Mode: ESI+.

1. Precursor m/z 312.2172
105.0706 5 C8H9+
123.1175 85 C9H15+ (loss of C8H15NO4)
124.1202 8
133.1013 5 C10H13+ (loss of C7H17NO4)
144.1026 17 C7H14NO2+ (loss of C10H16O2)
151.1120 12 C10H15O+ (loss of C7H15NO3)
253.1437 20 C14H21O4+ (loss of C3H9N)
254.1458 3
312.2169 100 C17H30NO4+ (precursor)
Call: The ion is C17H30NO4+. (p = 0.93). RT = 369 s Collision energy 15.
Possible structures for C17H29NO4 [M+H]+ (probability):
- CC(C)=CCCC(C)=CC(=O)OC(CC(=O)[O-])C[N+](C)(C)C (0.23)
- none of these (0.77)

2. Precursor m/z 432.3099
105.0713 36 C8H9+
107.0860 24 C8H11+
109.1002 31 C8H13+
119.0871 13
131.0858 18 C10H11+
133.0976 10
133.1028 31
145.1028 26
154.0764 11
159.1188 35
161.1340 14 C12H17+
173.1321 17 C13H17+
175.1472 12 C13H19+
185.1348 29
187.1515 12
189.1281 14 C13H17O+
196.1240 12
197.1308 10
199.1528 11
201.1592 13
201.1674 29
211.1472 17 C16H19+
212.0269 10
213.1678 11
255.2115 18 C19H27+ (loss of C7H15NO4)
271.2175 11
321.2514 17
321.2600 58 C24H33+ (loss of C2H9NO4)
322.2591 15
339.2682 67 C24H35O+ (loss of C2H7NO3)
340.2714 29
351.1844 16
399.3156 10
414.3016 100 C26H40NO3+ (loss of H2O)
415.3053 28
432.3140 28 C26H42NO4+ (precursor)
Call: The ion is C26H42NO4+. (p = 0.99). RT = 433 s Collision energy 15.

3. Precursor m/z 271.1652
107.0859 4
125.0970 13 C8H13O+ (loss of C5H10N2O3)
129.0662 11 C5H9N2O2+ (loss of C8H14O2)
130.0506 100 C5H8NO3+ (loss of C8H15NO)
131.0541 7
142.1227 5 C8H16NO+ (loss of C5H7NO3)
147.0769 8 C5H11N2O3+ (loss of C8H12O)
Call: Likely formula C13H22N2O4 ([M+H]+, ion C13H23N2O4+). (p = 0.90). RT = 267 s Collision energy 15.

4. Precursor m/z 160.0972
100.0749 1 C5H10NO+ (loss of C2H4O2)
100.0790 1
102.0556 3 C4H8NO2+ (loss of C3H6O)
160.0976 100 C7H14NO3+ (precursor)
Call: The ion is C7H14NO3+. (p = 1.00). RT = 43 s Collision energy 15.
Possible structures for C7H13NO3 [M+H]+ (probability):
- C2:0 N-Acyl 5-aminovaleric acid, CC(=O)NCCCCC(=O)O (0.20)
- none of these (0.80)

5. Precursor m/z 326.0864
119.0364 4
121.0294 6 C7H5O2+
122.0606 13 C7H8NO+
132.0449 3
133.0298 6 C8H5O2+ (loss of C6H11NO6)
136.0618 18 C4H10NO4+ (loss of C10H6O4)
150.0554 100 C8H8NO2+ (loss of C6H8O6)
151.0583 8
Call: Likely formula C14H15NO8 ([M+H]+, ion C14H16NO8+). Class: Organooxygen compounds. (p = 0.91). RT = 82 s Collision energy 15.

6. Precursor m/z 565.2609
199.0222 3
389.2299 100 C21H34NaO5+ (loss of C6H8O6)
390.2324 26
391.2351 3
391.2453 5
565.2608 28 C27H42NaO11+ (precursor)
Call: Likely formula C27H42O11 ([M+Na]+, ion C27H42NaO11+). Class: Steroids and steroid derivatives. (p = 0.99). RT = 359 s Collision energy 15.
Possible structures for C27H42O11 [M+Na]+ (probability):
- Cortolone-3-glucuronide, CC12CC(OC3OC(C(=O)O)C(O)C(O)C3O)CCC1CCC1C2C(=O)CC2(C)C1CCC2(O)C(O)CO (0.21)
- CC12CCC(O)CC1CCC1C2C(O)CC2(C)C1CCC2(O)C(=O)COC1OC(C(=O)O)C(O)C(O)C1O (0.11)
- CC12CCC(OC3OC(C(=O)O)C(O)C(O)C3O)CC1CCC1C2C(O)CC2(C)C1CCC2(O)C(=O)CO (0.08)
- CC12CC(=O)C(OC3OC(C(=O)O)C(O)C(O)C3O)CC1CCC1C2C(O)CC2(C)C1CCC2(O)CCO (0.05)
- none of these (0.55)

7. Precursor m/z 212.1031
109.0769 22 C6H9N2+ (loss of C3H5NO3)
124.0867 100 C6H10N3+ (loss of C3H4O3)
125.0900 8
135.0946 3
136.0591 4
148.0893 5
165.1008 4
170.0930 5 C7H12N3O2+ (loss of C2H2O)
Call: Likely formula C9H13N3O3 ([M+H]+, ion C9H14N3O3+). Class: Carboxylic acids and derivatives. (p = 0.96). RT = 47 s Collision energy 15.
Possible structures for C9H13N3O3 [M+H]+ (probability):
- N-Acetyl-1-methyl-histidine, CC(=O)NC(Cc1cn(C)cn1)C(=O)O (0.31)
- none of these (0.69)

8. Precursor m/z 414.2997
105.0705 51 C8H9+
107.0862 29 C8H11+
109.1017 21 C8H13+
117.0712 15 C9H9+
119.0858 60 C9H11+
121.1017 29 C9H13+
131.0866 30 C10H11+
133.1021 33 C10H13+
135.1155 19
145.1011 51 C11H13+
147.1168 23 C11H15+
149.1337 15 C11H17+
157.1010 28 C12H13+
158.0818 25 C7H12NO3+
159.1168 52 C12H15+
161.1326 17 C12H17+
171.1174 14 C13H15+
173.1330 26 C13H17+
175.1495 14 C13H19+
183.1160 14 C14H15+
185.1328 26 C14H17+
187.1494 13 C14H19+
199.1482 20 C15H19+
201.1646 52 C15H21+
211.1491 20 C16H19+
213.1639 23 C16H21+
215.1791 35 C16H23+ (loss of C10H17NO3)
225.1636 14 C17H21+ (loss of C9H19NO3)
227.1786 14 C17H23+ (loss of C9H17NO3)
229.1952 13 C17H25+ (loss of C9H15NO3)
243.1748 16 C17H23O+ (loss of C9H17NO2)
321.2568 65 C24H33+ (loss of C2H7NO3)
322.2582 17
339.2684 80 C24H35O+ (loss of C2H5NO2)
340.2704 18
414.2994 100 C26H40NO3+ (precursor)
Call: The ion is C26H40NO3+. Class: Steroids and steroid derivatives. (p = 1.00). RT = 432 s Collision energy 15.

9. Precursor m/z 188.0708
115.0550 8
116.0496 54 C8H6N+ (loss of C3H4O2)
117.0549 7
118.0650 15 C8H8N+ (loss of C3H2O2)
142.0659 6
143.0732 11
144.0447 100 C9H6NO+ (loss of C2H4O)
144.0805 6 C10H10N+ (loss of CO2)
145.0481 9
146.0614 5 C9H8NO+ (loss of C2H2O)
162.0553 16 C9H8NO2+ (loss of C2H2)
170.0609 3
Call: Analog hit: Methyl indole-3-carboxylate | COC(=O)c1c[nH]c2ccccc12 | [M+H]+ | delta +12.0000 | +C. So [M+H]+ of C11H9NO2. Treat the relationship as a lead only. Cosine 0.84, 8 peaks. RT = 123 s Collision energy 15.

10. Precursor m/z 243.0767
115.0545 31 C9H7+ (loss of C4H4N2O3)
116.0511 9
127.0547 22 C10H7+ (loss of C3H4N2O3)
128.0502 13 C9H6N+ (loss of C4H5NO3)
128.0617 22
129.0565 19
129.0614 7
129.0714 9 C10H9+ (loss of C3H2N2O3)
142.0659 23 C10H8N+ (loss of C3H3NO3)
144.0809 41 C10H10N+ (loss of C3HNO3)
153.0522 9
154.0652 63 C11H8N+ (loss of C2H3NO3)
155.0880 11
156.0431 10
156.0619 11
156.0706 19
159.0784 8
159.0835 6
166.9999 6
168.0664 6
169.0773 22 C11H9N2+ (loss of C2H2O3)
170.0594 26 C11H8NO+ (loss of C2H3NO2)
170.0816 13
170.0883 9
171.0944 26
179.0628 10
181.0708 7
182.0401 8
182.0659 7
184.0625 6
197.0725 18 C12H9N2O+ (loss of CH2O2)
198.0801 16
199.0865 8 C12H11N2O+ (loss of CO2)
200.0552 7
225.0652 7 C13H9N2O2+ (loss of H2O)
243.0760 100 C13H11N2O3+ (precursor)
Call: Ion formula probably C13H11N2O3+. (p = 0.84). RT = 366 s Collision energy 15.
Possible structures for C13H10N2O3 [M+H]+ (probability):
- 2-amino-5-(4-formylphenyl)pyridine-3-carboxylic acid, Nc1ncc(-c2ccc(C=O)cc2)cc1C(=O)O (0.20)
- 5-(5-methyl-1H-indazol-4-yl)furan-2-carboxylic acid, Cc1ccc2[nH]ncc2c1-c1ccc(C(=O)O)o1 (0.05)
- (6-ethynyl-4-oxo-1H-quinolin-2-yl)methylcarbamic acid, C#Cc1ccc2[nH]c(CNC(=O)O)cc(=O)c2c1 (0.03)
- none of these (0.72)

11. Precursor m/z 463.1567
287.1258 90 C15H20NaO4+ (loss of C6H8O6)
288.1279 18
463.1567 100 C21H28NaO10+ (precursor)
Call: Likely formula C21H28O10 ([M+Na]+, ion C21H28NaO10+). (p = 0.97). RT = 332 s Collision energy 15.
Possible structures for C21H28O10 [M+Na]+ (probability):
- gamma-CEHC glucuronide, Cc1c(OC2OC(C(=O)O)C(O)C(O)C2O)cc2c(c1C)OC(C)(CCC(=O)O)CC2 (0.44)
- none of these (0.56)

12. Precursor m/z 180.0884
107.0353 3 C4H3N4+ (loss of C3H7NO)
108.0414 3
108.0454 3
108.0552 8 C5H6N3+ (loss of C2H4N2O)
110.0352 44 C4H4N3O+ (loss of C3H6N2)
111.0391 3
119.0352 3 C5H3N4+ (loss of C2H7NO)
120.0443 3
122.0593 15
124.0506 2
135.0310 70 C5H3N4O+ (loss of C2H7N)
135.0674 3 C6H7N4+ (loss of CH3NO)
136.0372 11
137.0446 5 C5H5N4O+ (loss of C2H5N)
137.0827 18 C6H9N4+ (loss of HNCO)
138.0661 5 C6H8N3O+ (loss of CH2N2)
147.0536 7
147.0585 2
149.0462 2
162.0768 10 C7H8N5+ (loss of H2O)
163.0614 16 C7H7N4O+ (loss of NH3)
165.0639 4
180.0886 100 C7H10N5O+ (precursor)
Call: Likely formula C7H9N5O ([M+H]+, ion C7H10N5O+). Class: Imidazopyrimidines. (p = 0.97). RT = 112 s Collision energy 15.
Possible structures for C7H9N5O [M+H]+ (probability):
- CN(C)c1nc2nc[nH]c2c(=O)[nH]1 (0.32)
- none of these (0.68)

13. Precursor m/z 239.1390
106.0663 9 C7H8N+ (loss of C5H11NO3)
117.0694 6 C9H9+ (loss of C3H10N2O3)
118.0644 5 C8H8N+ (loss of C4H11NO3)
119.0730 5
134.0974 100 C9H12N+ (loss of C3H7NO3)
135.1017 4
Call: Likely formula C12H18N2O3 ([M+H]+, ion C12H19N2O3+). Class: Carboxylic acids and derivatives. (p = 0.95). RT = 255 s Collision energy 15.
Possible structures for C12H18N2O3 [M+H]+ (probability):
- CC(=O)NC(CCCCn1cccc1)C(=O)O (in silico) (0.21)
- none of these (0.79)

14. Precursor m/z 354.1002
105.0706 10 C8H9+
115.0549 45 C9H7+
116.0596 7
119.0494 7 C8H7O+
123.0444 18 C7H7O2+
133.0652 22 C9H9O+
136.0756 4
137.0848 3
143.0500 17 C10H7O+
144.0543 5
147.0448 20 C9H7O2+
151.0994 7
152.1071 9 C9H14NO+
161.0598 28 C10H9O2+ (loss of C6H11NO4S)
162.0652 4
171.0441 18 C11H7O2+ (loss of C5H13NO4S)
189.0549 100 C11H9O3+ (loss of C5H11NO3S)
190.0587 13
274.1438 71 C16H20NO3+ (loss of SO3)
275.1466 12
354.0992 4 C16H20NO6S+ (precursor)
Call: Likely formula C16H19NO6S ([M+H]+, ion C16H20NO6S+). (p = 0.98). RT = 381 s Collision energy 15.
Possible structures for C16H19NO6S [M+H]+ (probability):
- O=C(C=CC=Cc1ccc(O)c(OS(=O)(=O)O)c1)N1CCCCC1 (in silico) (0.08)
- O=C(C=CC=Cc1ccc(OS(=O)(=O)O)c(O)c1)N1CCCCC1 (in silico) (0.07)
- none of these (0.85)

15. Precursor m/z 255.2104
103.0548 8 C8H7+ (loss of C11H20)
105.0705 75 C8H9+ (loss of C11H18)
106.0732 10
107.0855 12 C8H11+ (loss of C11H16)
115.0542 31 C9H7+ (loss of C10H20)
117.0703 31 C9H9+ (loss of C10H18)
119.0869 33 C9H11+ (loss of C10H16)
121.1013 11 C9H13+ (loss of C10H14)
127.0548 11 C10H7+ (loss of C9H20)
128.0624 29
129.0706 35 C10H9+ (loss of C9H18)
130.0772 32
131.0871 47 C10H11+ (loss of C9H16)
133.1021 21 C10H13+ (loss of C9H14)
141.0715 15
142.0777 30
143.0856 51 C11H11+ (loss of C8H16)
144.0923 12
145.1025 95 C11H13+ (loss of C8H14)
147.1158 16 C11H15+ (loss of C8H12)
148.1188 10
155.0860 20 C12H11+ (loss of C7H16)
157.1032 40
159.1178 47 C12H15+ (loss of C7H12)
161.1334 12 C12H17+ (loss of C7H10)
171.1175 17 C13H15+ (loss of C6H12)
172.1225 12
173.1332 45 C13H17+ (loss of C6H10)
174.1359 11
185.1315 8 C14H17+ (loss of C5H10)
185.1358 15
187.1514 14
199.1484 77 C15H19+ (loss of C4H8)
200.1555 28
213.1625 14 C16H21+ (loss of C3H6)
255.2113 100 C19H27+ (precursor)
Call: The ion is C19H27+. (p = 0.97). RT = 426 s Collision energy 15.

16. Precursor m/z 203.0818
103.0537 5 C8H7+ (loss of C3H4N2O2)
116.0500 3
130.0658 100 C9H8N+ (loss of C2H3NO2)
131.0682 7
131.0728 3
134.0598 6 C8H8NO+ (loss of C3H3NO)
140.0500 5 C10H6N+ (loss of CH5NO2)
157.0767 25 C10H9N2+ (loss of CH2O2)
158.0616 8
184.0065 3
203.0793 4 C11H11N2O2+ (precursor)
203.0844 9
Call: Likely formula C11H10N2O2 ([M+H]+, ion C11H11N2O2+). (p = 0.86). RT = 98 s Collision energy 15.
Possible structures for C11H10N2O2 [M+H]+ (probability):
- Imino-tryptophan, N=C(Cc1c[nH]c2ccccc12)C(=O)O (0.09)
- 2-(1H-1,4-benzodiazepin-3-yl)acetic acid, O=C(O)CC1=CNc2ccccc2C=N1 (0.03)
- none of these (0.88)

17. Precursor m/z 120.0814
102.0468 4
103.0547 100 C8H7+ (loss of NH3)
104.0571 17
117.0571 3
118.0670 9
120.0821 51 C8H10N+ (precursor)
Call: The ion is C8H10N+. (p = 1.00). RT = 111 s Collision energy 15.

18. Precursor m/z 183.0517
108.9957 4
113.0241 3
124.0148 13 C4H2N3O2+ (loss of C2H5NO)
124.0382 7
126.0301 56 C4H4N3O2+ (loss of C2H3NO)
127.0342 7
127.0612 4 C4H7N4O+ (loss of C2O2)
128.0478 5
134.0448 3
138.0006 3
139.9820 7
150.0288 4
150.0956 4
152.0048 12
152.0104 16
154.0656 4
155.0570 100 C5H7N4O2+ (loss of CO)
155.1581 3
164.8775 3
165.0399 4
166.0518 7
167.0454 3
170.0550 4
175.0797 9
178.0249 4
183.0512 45 C6H7N4O3+ (precursor)
Call: Likely formula C6H6N4O3 ([M+H]+, ion C6H7N4O3+). (p = 0.94). RT = 99 s Collision energy 15.
Possible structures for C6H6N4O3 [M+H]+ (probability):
- 1-methyluric acid, Cn1c(=O)[nH]c2[nH]c(=O)[nH]c2c1=O (0.35)
- 3-methyl-4,9-dihydropurine-2,6,8-trione, CN1C(=O)NC(=O)C2=NC(=O)NC21 (0.28)
- CN1C(=O)NC(=N)C(=NC=O)C1=O (0.17)
- 2-methoxy-7,9-dihydro-1H-purine-6,8-dione, COc1nc2[nH]c(=O)[nH]c2c(=O)[nH]1 (0.08)
- none of these (0.12)

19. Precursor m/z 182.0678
108.0209 3
110.0382 3
111.0557 6 C5H7N2O+ (loss of CHN3O)
112.0516 9 C4H6N3O+ (loss of C2H2N2O)
113.0469 4
120.0438 4
120.8995 5
125.0193 4
125.0236 5
126.0780 4
138.0443 8
140.0467 5 C5H6N3O2+ (loss of CH2N2)
140.0723 3
142.0472 4
148.0403 48
149.0432 7
164.0563 4 C6H6N5O+ (loss of H2O)
165.0400 34 C6H5N4O2+ (loss of NH3)
165.0460 5
166.0246 6
166.0526 5
167.0440 100
168.0421 5
168.0468 7
168.0522 5 C5H6N5O2+ (loss of CH2)
182.0674 47 C6H8N5O2+ (precursor)
Call: Likely formula C6H7N5O2 ([M+H]+, ion C6H8N5O2+). (p = 0.94). RT = 88 s Collision energy 15.
Possible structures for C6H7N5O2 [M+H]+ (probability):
- 2-amino-8-methoxy-1,7-dihydropurin-6-one, COc1nc2nc(N)[nH]c(=O)c2[nH]1 (0.07)
- 2-imino-7-methyl-3H-purine-6,8-diol, Cn1c(=O)[nH]c2[nH]c(N)nc(=O)c21 (0.03)
- none of these (0.90)

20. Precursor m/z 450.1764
115.0550 14 C9H7+
119.0498 4
123.0444 10 C7H7O2+
133.0657 7 C9H9O+
143.0496 5 C10H7O+
147.0458 6
151.0995 3
152.1063 11 C9H14NO+
161.0605 10 C10H9O2+
171.0441 7 C11H7O2+
189.0544 74 C11H9O3+
190.0579 11
274.1439 100 C16H20NO3+ (loss of C6H8O6)
275.1459 21
276.1556 4
391.2314 4
450.1749 14 C22H28NO9+ (precursor)
Call: Likely formula C22H27NO9 ([M+H]+, ion C22H28NO9+). Class: Organooxygen compounds. (p = 0.98). RT = 313 s Collision energy 15.
Possible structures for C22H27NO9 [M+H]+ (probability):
- O=C(O)C1OC(Oc2cc(C=CC=CC(=O)N3CCCCC3)ccc2O)C(O)C(O)C1O (0.17)
- O=C(O)C1OC(Oc2ccc(C=CC=CC(=O)N3CCCCC3)cc2O)C(O)C(O)C1O (in silico) (0.06)
- none of these (0.77)

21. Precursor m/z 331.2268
105.0713 78 C8H9+
115.0544 34 C9H7+
117.0704 56 C9H9+
119.0851 33 C9H11+
128.0622 42
129.0704 68 C10H9+
130.0751 33
131.0855 50 C10H11+
133.1015 39 C10H13+ (loss of C11H18O3)
135.1171 30 C10H15+ (loss of C11H16O3)
141.0704 100 C11H9+ (loss of C10H22O3)
142.0771 40
142.0810 27
143.0853 41 C11H11+ (loss of C10H20O3)
145.1005 41 C11H13+ (loss of C10H18O3)
147.1168 30 C11H15+ (loss of C10H16O3)
152.0632 34
154.0777 32
155.0850 52 C12H11+ (loss of C9H20O3)
157.1016 81 C12H13+ (loss of C9H18O3)
159.1170 56 C12H15+ (loss of C9H16O3)
167.0862 51 C13H11+ (loss of C8H20O3)
169.1032 31
170.1040 47
173.0996 26
179.0869 36 C14H11+ (loss of C7H20O3)
181.1007 38 C14H13+ (loss of C7H18O3)
183.1169 55 C14H15+ (loss of C7H16O3)
185.0948 41 C13H13O+ (loss of C8H18O2)
195.1203 28
211.1497 42 C16H19+ (loss of C5H12O3)
213.1296 41
253.1941 61 C19H25+ (loss of C2H6O3)
295.2069 54 C21H27O+ (loss of 2 H2O)
296.2089 29
331.2263 57 C21H31O3+ (precursor)
Call: The ion is C21H31O3+. (p = 0.99). RT = 358 s Collision energy 15.

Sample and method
Instrument: Waters SYNAPT G2-S
